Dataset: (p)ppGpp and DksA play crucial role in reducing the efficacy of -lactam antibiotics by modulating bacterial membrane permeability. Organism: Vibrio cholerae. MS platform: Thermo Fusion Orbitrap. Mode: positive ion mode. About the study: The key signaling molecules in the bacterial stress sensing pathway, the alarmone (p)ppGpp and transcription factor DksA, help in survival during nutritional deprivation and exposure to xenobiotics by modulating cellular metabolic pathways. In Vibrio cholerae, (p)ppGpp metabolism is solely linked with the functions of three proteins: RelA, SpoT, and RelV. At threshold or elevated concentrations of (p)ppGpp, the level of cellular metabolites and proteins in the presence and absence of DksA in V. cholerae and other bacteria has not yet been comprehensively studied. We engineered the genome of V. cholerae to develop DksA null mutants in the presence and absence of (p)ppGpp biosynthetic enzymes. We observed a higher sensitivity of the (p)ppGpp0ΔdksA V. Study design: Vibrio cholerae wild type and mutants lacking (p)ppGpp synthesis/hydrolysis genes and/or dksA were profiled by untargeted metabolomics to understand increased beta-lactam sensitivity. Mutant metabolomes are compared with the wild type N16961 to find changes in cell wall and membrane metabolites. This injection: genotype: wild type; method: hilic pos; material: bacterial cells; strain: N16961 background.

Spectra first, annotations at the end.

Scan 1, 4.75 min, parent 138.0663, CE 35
strong (>30%): 56.013 [C2H2NO+ (loss of C4H6N2)] 96.922
medium (5-30%): 55.055 [C4H7+ (loss of C2HN3O)] 96.906 116.077
Scan 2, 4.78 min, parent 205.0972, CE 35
strong (>30%): 118.066 [C8H8N+ (*c1c[nH]c2ccccc12)] 146.061 [C9H8NO+ (loss of C2H5NO)] 188.071 [C11H10NO2+ (loss of NH3)]
medium (5-30%): 115.055 [C9H7+ (loss of C2H6N2O2)] 117.058 130.065 [C9H8N+ indolylmethyl (quinolinium)] 132.081 [C9H10N+ (*Cc1c[nH]c2ccccc12)] 142.065 [C10H8N+ (loss of CH5NO2)] 143.073 [C10H9N+•] 144.081 [C10H10N+ (loss of CH3NO2)] 159.092 [C10H11N2+ tryptophan immonium] 170.061 [C11H8NO+ (loss of H2O + NH3)]
weak (<5%): 66.984 98.070
Scan 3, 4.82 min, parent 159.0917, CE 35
strong (>30%): 115.055 [C9H7+ (loss of CH4N2)] 117.058 [C8H7N+•] 130.065 [C9H8N+ (loss of CH3N)] 132.081 [C9H10N+ (loss of HCN)] 159.092 [precursor]
medium (5-30%): 53.050 114.150 119.000 131.155 142.066 [C10H8N+ (loss of NH3)]
Scan 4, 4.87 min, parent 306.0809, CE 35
strong (>30%): 174.039 [C5H5N5NaO+]
medium (5-30%): 57.070 [C4H9+] 63.996 112.896 140.872 219.175 232.902 306.082 [precursor]
Scan 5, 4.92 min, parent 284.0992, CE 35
strong (>30%): 152.057 [C5H6N5O+]
medium (5-30%): 153.041 [C5H5N4O2+]
weak (<5%): 110.035 135.031
Scan 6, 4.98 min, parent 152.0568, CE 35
strong (>30%): 135.031 [C5H3N4O+ (loss of NH3)] 152.057 [precursor]
medium (5-30%): 55.029 [C2H3N2+ (loss of C3H3N3O)] 110.035 [C4H4N3O+ (loss of CH2N2)] 128.046
weak (<5%): 72.059 80.025 [C3H2N3+ (loss of C2H4N2O)] 82.040 [C3H4N3+ (loss of C2H2N2O)] 82.095 98.902 107.036 [C4H3N4+ (loss of CH3NO)] 109.051 [C4H5N4+ (loss of HNCO)] 127.896
Scan 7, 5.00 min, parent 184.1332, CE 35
strong (>30%): 58.065 [C3H8N+] 83.049 [C5H7O+] 84.081 [C5H10N+] 110.061 [C6H8NO+ (loss of C4H10O)] 111.045 [C6H7O2+ (loss of C4H11N)] 121.065 [C8H9O+ (loss of C2H9NO)] 121.102 [C9H13+ (loss of CH5NO2)] 123.117 [C9H15+ (loss of CH3NO2)] 125.108 149.096 [C10H13O+ (loss of H2O + NH3)]
medium (5-30%): 55.054 [C4H7+] 58.966 71.898 72.081 [C4H10N+] 109.065 [C7H9O+ (loss of C3H9NO)] 134.034
Scan 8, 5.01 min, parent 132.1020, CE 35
strong (>30%): 86.097 [C5H12N+ (loss of CH2O2)]
medium (5-30%): 69.070 [C5H9+ (loss of CH5NO2)]
weak (<5%): 132.103 [precursor]
Scan 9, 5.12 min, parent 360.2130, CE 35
strong (>30%): 72.081 [C4H10N+] 86.097 [C5H12N+]
medium (5-30%): 84.045 [C4H6NO+] 88.022 116.053 132.102 [C6H14NO2+] 229.119 [C10H17N2O4+] 231.171 [C11H23N2O3+]
weak (<5%): 55.054 69.070 92.976 112.896 117.838 172.192 178.979 182.206 185.165 231.972 243.135 [C11H19N2O4+] 294.828
Scan 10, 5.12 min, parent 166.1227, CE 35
strong (>30%): 120.081 [C8H10N+ (loss of C2H6O)]
medium (5-30%): 65.038 93.070 [C7H9+ (loss of C3H7NO)] 101.056 103.055 [C8H7+ (loss of C2H9NO)] 122.097 [C8H12N+ (loss of C2H4O)] 166.123 [precursor]
weak (<5%): 59.956
Scan 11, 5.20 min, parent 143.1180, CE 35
strong (>30%): 143.118 [precursor]
medium (5-30%): 72.081 [C4H10N+ (loss of C3H5NO)] 98.097 [C6H12N+ (loss of CH3NO)] 125.108 [C7H13N2+ (loss of H2O)]
weak (<5%): 55.054 [C4H7+ (loss of C3H8N2O)] 56.050 [C3H6N+ (loss of C4H9NO)] 63.057 69.070 [C5H9+ (loss of C2H6N2O)] 69.885 70.065 [C4H8N+ (loss of C3H7NO)] 82.065 [C5H8N+ (loss of C2H7NO)] 84.081 [C5H10N+ (loss of C2H5NO)] 93.070 96.081 [C6H10N+ (loss of CH5NO)] 99.092 [C5H11N2+ (loss of C2H4O)] 126.092 [C7H12NO+ (loss of NH3)] 129.995
Scan 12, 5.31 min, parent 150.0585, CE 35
strong (>30%): 56.050 [C3H6N+ (loss of C2H6O2S)] 61.011 [C2H5S+ (loss of C3H7NO2)] 104.053 [C4H10NS+ (loss of CH2O2)] 133.032 [C5H9O2S+ (loss of NH3)]
medium (5-30%): 74.024 [C2H4NO2+ (loss of C3H8S)] 74.060 [C3H8NO+ (loss of C2H4OS)] 87.027 [C4H7S+ (loss of CH5NO2)] 102.055 [C4H8NO2+ (loss of CH4S)] 150.059 [precursor]
weak (<5%): 58.995 [C2H3S+ (loss of C3H9NO2)] 70.066 84.045 [C4H6NO+ (loss of CH6OS)] 85.029 [C4H5O2+ (loss of CH7NS)] 88.076
Scan 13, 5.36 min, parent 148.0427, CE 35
strong (>30%): 74.006 [C2H4NS+ (loss of C3H6O2)]
medium (5-30%): 60.045 [C2H6NO+ (loss of C3H4OS)] 62.005 72.055 88.040 [C3H6NO2+ (loss of C2H4S)] 102.001 [C3H4NOS+ (loss of C2H6O)] 120.012 [C3H6NO2S+ (loss of C2H4)] 133.177 148.043 [precursor]
Scan 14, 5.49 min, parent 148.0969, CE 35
strong (>30%): 74.024 [C2H4NO2+ (loss of C4H10O)]
medium (5-30%): 60.045 [C2H6NO+ (loss of C4H8O2)] 88.040 [C3H6NO2+ (loss of C3H8O)] 106.050 [C3H8NO3+ (loss of C3H6)]
weak (<5%): 70.029 84.081 130.050 130.087 148.097 [precursor]
Scan 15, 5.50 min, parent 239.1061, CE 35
strong (>30%): 239.107 [precursor]
medium (5-30%): 50.965 70.065 [C4H8N+] 84.081 [C5H10N+] 88.076 [C4H10NO+] 99.092 [C5H11N2+] 112.100 131.118 [C6H15N2O+] 152.038 [C4H10NO3S+ (loss of C4H9NO)] 164.038 [C5H10NO3S+ (loss of C3H9NO)]
weak (<5%): 115.110 187.848
Scan 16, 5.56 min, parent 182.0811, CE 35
strong (>30%): 91.055 [C7H7+ (loss of C2H5NO3)] 95.050 [C6H7O+ (loss of C3H5NO2)] 119.050 [C8H7O+ (loss of CH5NO2)] 123.045 [C7H7O2+ (loss of C2H5NO)] 136.076 [C8H10NO+ (loss of CH2O2)] 165.055 [C9H9O3+ (loss of NH3)]
medium (5-30%): 98.976 116.986 147.045 [C9H7O2+ (loss of H2O + NH3)]
weak (<5%): 53.053 77.039 107.049 [C7H7O+ (loss of C2H5NO2)] 117.990 118.065 [C8H8N+ (loss of CH2O2 + H2O)] 151.869
Scan 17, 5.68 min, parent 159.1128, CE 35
strong (>30%): 72.081 [C4H10N+ (loss of C3H5NO2)] 142.087 [C7H12NO2+ (loss of NH3)]
medium (5-30%): 52.049 55.055 [C4H7+] 70.065 [C4H8N+ (loss of C3H7NO2)] 70.953 73.065 [C4H9O+ (loss of C3H6N2O)] 100.040 [C4H6NO2+ (loss of C3H9N)] 111.875 159.113 [precursor]
Scan 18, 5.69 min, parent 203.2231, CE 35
strong (>30%): 84.081 [C5H10N+] 112.113 129.139 [C7H17N2+ (*CCCCNCCCN)]
medium (5-30%): 58.066 [C3H8N+] 72.081 [C4H10N+] 203.224 [precursor]
weak (<5%): 114.092 129.103
Scan 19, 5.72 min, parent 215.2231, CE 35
strong (>30%): 84.081 [C5H10N+]
medium (5-30%): 58.066 [C3H8N+] 98.097 [C6H12N+] 112.113 [C7H14N+] 127.123 [C7H15N2+ (loss of C4H12N2)] 129.139 [C7H17N2+ (loss of C4H10N2)] 141.139 [C8H17N2+ (loss of C3H10N2)] 215.224 [precursor]
weak (<5%): 70.065 72.081 [C4H10N+] 86.097 110.097 114.893 198.197
Scan 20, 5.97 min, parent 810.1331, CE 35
strong (>30%): 303.138
medium (5-30%): 99.056 136.062 [C5H6N5+ protonated adenine] 142.087 159.059 [C6H11N2OS+] 175.054 201.070 428.039
weak (<5%): 50.048 88.022 103.022 114.038 132.048 139.878 174.058 184.097 241.943 243.117 261.128 401.117 500.529 580.824 617.184 716.145 810.132 [precursor]
Scan 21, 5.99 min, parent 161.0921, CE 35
strong (>30%): 56.998 [C2HO2+] 57.058 62.904 121.972
Scan 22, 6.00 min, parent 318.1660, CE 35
strong (>30%): 72.081 [C4H10N+] 112.896 143.118 [C7H15N2O+] 148.061 [C5H10NO4+]
medium (5-30%): 84.045 [C4H6NO+] 84.075 94.930 112.901 125.861 145.936 171.113 [C8H15N2O2+]

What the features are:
1 (138.0663): Ion formula C6H8N3O+; adduct and structure open.
Structure candidates for C6H7N3O [M+H]+, most likely first: 10% N-[4-[(Z)-prop-1-enyl]-1,2,5-oxadiazol-3-yl]methanimine, C=Nc1nonc1C=CC | 90% other
2 (205.0972): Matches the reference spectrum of Tryptophan. Formula C11H12N2O2, ion [M+H]+, structure NC(Cc1c[nH]c2ccccc12)C(=O)O.
3 (159.0917): C10H11N2+; most likely C10H10N2 as [M+H]+. No structure assigned.
Structure candidates for C10H10N2 [M+H]+, most likely first: 14% 1,2,3,4-tetrahydropyrrolo[2,3-b]indole, c1ccc2c3c([nH]c2c1)NCC3 | 86% other
4 (306.0809): C10H13N5NaO5+; most likely C10H13N5O5 as [M+Na]+. No structure assigned. (p = 0.95).
Structure candidates for C10H13N5O5 [M+Na]+, most likely first: 26% Guanosine, Nc1nc2c(ncn2C2OC(CO)C(O)C2O)c(=O)[nH]1 | 4% 9-pentofuranosyl-9H-purin-6-amine 1-oxide, N=c1c2ncn(C3OC(CO)C(O)C3O)c2ncn1O | 3% Crotonoside, Nc1nc(O)nc2c1ncn2C1OC(CO)C(O)C1O | 67% other
5 (284.0992): C10H14N5O5+; most likely C10H13N5O5 as [M+H]+. No structure assigned. (p = 1.00).
Structure candidates for C10H13N5O5 [M+H]+, most likely first: 43% Guanosine, Nc1nc2c(ncn2C2OC(CO)C(O)C2O)c(=O)[nH]1 | 57% other
6 (152.0568): Ion formula C5H6N5O+; adduct and structure open.
7 (184.1332): Ion formula C10H18NO2+; adduct and structure open.
8 (132.1020): C6H14NO2+; most likely C6H13NO2 as [M+H]+. No structure assigned. (p = 0.99).
Structure candidates for C6H13NO2 [M+H]+, most likely first: 22% Isoleucine, CCC(C)C(N)C(=O)O | 7% Norleucine, CCCCC(N)C(=O)O | 71% other
9 (360.2130): C16H30N3O6+; most likely C16H29N3O6 as [M+H]+. No structure assigned.
10 (166.1227): Ion formula C10H16NO+; adduct and structure open. (p = 1.00)
11 (143.1180): C7H15N2O+; most likely C7H14N2O as [M+H]+. No structure assigned. (p = 0.88)
12 (150.0585): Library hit: Methionine; C5H11NO2S; [M+H]+; CSCCC(N)C(=O)O.
13 (148.0427): Ion formula C5H10NO2S+; adduct and structure open.
14 (148.0969): Ion formula C6H14NO3+; adduct and structure open.
15 (239.1061): Formula C8H18N2O4S, ion [M+H]+. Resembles 4-(2-Hydroxyethyl)-1-piperazineethanesulfonic acid (O=S(=O)(O)CCN1CCN(CCO)CC1) but not peak for peak; possibly an isomer.
16 (182.0811): Putatively Tyrosine (C9H11NO3, [M+H]+): OC(=O)C(N)Cc1ccc(O)cc1
17 (159.1128): C7H15N2O2+; most likely C7H14N2O2 as [M+H]+. No structure assigned. (p = 0.95)
18 (203.2231): Level 2: Spermine | C10H26N4 | [M+H]+ | C(N)CCNCCCCNCCCN
19 (215.2231): C11H27N4+; most likely C11H26N4 as [M+H]+. No structure assigned. Likely class: Organonitrogen compounds.
Structure candidates for C11H26N4 [M+H]+, most likely first: 23% C=NCCCNCCCCNCCCN | 6% 1,4,8,12-tetrazacyclopentadecane, C1CNCCCNCCNCCCNC1 | 4% 1,4,7,11-tetrazacyclopentadecane, C1CCNCCNCCNCCCNC1 | 67% other
20 (810.1331): Acetyl-CoA, C23H38N7O17P3S, [M+H]+, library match (level 2). SMILES CC(=O)SCCNC(=O)CCNC(=O)C(O)C(C)(C)COP(=O)(O)OP(=O)(O)OCC1OC(n2cnc3c(N)ncnc32)C(O)C1OP(=O)(O)O
21 (161.0921): Ion formula C6H13N2O3+; adduct and structure open. (p = 0.95).
Structure candidates for C6H12N2O3 [M+H]+, most likely first: 11% Aviglycine, NCCOC=CC(N)C(=O)O | 89% other
22 (318.1660): C13H24N3O6+; most likely C13H23N3O6 as [M+H]+. No structure assigned. (p = 0.96).
Structure candidates for C13H23N3O6 [M+H]+, most likely first: 47% Ala-Val-Glu, CC(N)C(=O)NC(C(=O)NC(CCC(=O)O)C(=O)O)C(C)C | 53% other
